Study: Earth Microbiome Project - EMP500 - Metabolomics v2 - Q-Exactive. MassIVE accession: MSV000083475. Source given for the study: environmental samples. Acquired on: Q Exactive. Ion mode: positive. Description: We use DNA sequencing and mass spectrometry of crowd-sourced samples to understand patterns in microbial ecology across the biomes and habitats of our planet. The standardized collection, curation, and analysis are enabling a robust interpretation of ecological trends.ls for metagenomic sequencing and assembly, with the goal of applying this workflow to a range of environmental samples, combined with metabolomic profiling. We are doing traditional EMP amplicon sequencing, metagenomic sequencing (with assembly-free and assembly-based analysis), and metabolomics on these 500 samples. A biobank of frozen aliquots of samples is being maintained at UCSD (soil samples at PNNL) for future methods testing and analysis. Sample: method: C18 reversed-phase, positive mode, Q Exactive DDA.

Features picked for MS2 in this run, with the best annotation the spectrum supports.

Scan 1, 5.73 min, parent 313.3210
50.0360:4
57.0702:5 "C4H9+"
67.0542:4
69.0702:8 "C5H9+"
83.0856:4
85.1016:5 "C6H13+"
86.0602:10
86.0964:100 "C5H12N+"
95.0855:5 "C7H11+"
103.1230:8 "C5H15N2+"
109.1006:8 "C8H13+"
211.2057:9 "C14H27O+"
296.2943:17 "C19H38NO+ (loss of NH3)"
313.3207:76 "precursor"
Interpretation: [M+H]+ of C19H40N2O; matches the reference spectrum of CCCCCCCCCCCCCC(=O)NCCCCCN. Chain, branch and double-bond positions are not determined.

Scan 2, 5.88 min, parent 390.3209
55.0547:6 "C4H7+"
58.0655:15 "C3H8N+"
86.0601:59 "C4H8NO+"
88.0756:15 "C4H10NO+"
90.0551:10 "C3H8NO2+"
102.0547:13 "C4H8NO2+"
104.0705:11 "C4H10NO2+"
132.0654:100 "C5H10NO3+"
192.2047:7
326.3060:18 "C20H40NO2+ (loss of CH2O2 + H2O)"
344.3170:10
372.3106:17 "C21H42NO4+ (loss of H2O)"
390.3192:56 "precursor"
Interpretation: Ion C21H44NO5+, likely [M+H]+ of C21H43NO5; structure open. Confidence 0.96.
Candidates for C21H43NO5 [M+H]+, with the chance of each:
  18% CCCCCCCCCCCCCCC(O)C(O)C(CO)NC(C)C(=O)O (in silico)
  82% something else

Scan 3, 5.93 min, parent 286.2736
55.0547:6 "C4H7+"
56.0499:9 "C3H6N+"
57.0703:11 "C4H9+"
60.0447:12 "C2H6NO+"
71.0859:10 "C5H11+"
78.0747:5
81.0702:7 "C6H9+"
86.0600:11 "C4H8NO+"
144.0003:6
171.0150:6
226.2527:11 "C15H32N+ (loss of C2H4O2)"
240.2693:20 "C16H34N+ (loss of CH2O2)"
256.0128:6
256.2634:51 "C16H34NO+ (loss of CH2O)"
268.2629:30 "C17H34NO+ (loss of H2O)"
286.2739:100 "precursor"
Interpretation: The ion is C17H36NO2+. Confidence 1.00.
Candidates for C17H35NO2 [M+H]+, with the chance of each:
  14% 3-dehydro-15-methylhexadecasphinganine, CC(C)CCCCCCCCCCCC(=O)C(N)CO
  4% 2-amino-1-hydroxyheptadecan-3-one, CCCCCCCCCCCCCCC(=O)C(N)CO
  82% something else

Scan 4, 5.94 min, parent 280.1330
67.0543:1
79.0541:1
81.0697:1
86.0963:1
91.0539:2
105.0698:74 "C8H9+"
117.0696:1
130.0648:3
143.0727:5
156.0809:7 "C11H10N+"
184.0728:1
188.0703:11 "C11H10NO2+ (loss of C7H8)"
202.0864:7 "C12H12NO2+ (loss of C6H6)"
219.1045:2
234.1276:100 "C17H16N+ (loss of CH2O2)"
240.0992:1
280.1332:28 "precursor"
Interpretation: Ion C18H18NO2+, likely [M+H]+ of C18H17NO2; structure open. Confidence 1.00.

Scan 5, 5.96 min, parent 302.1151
58.0656:29 "C3H8N+"
70.0653:10 "C4H8N+"
79.1101:8
80.0355:8
85.9710:7
88.0756:17 "C4H10NO+"
91.0543:100 "C7H7+"
106.0859:10
210.2220:56
234.9339:8
251.0533:8
275.2733:7
283.2827:14
302.1135:16 "precursor"
Interpretation: Ion C18H17NNaO2+, likely [M+Na]+ of C18H17NO2; structure open. This ion alone may not settle the call. Confidence 0.93.
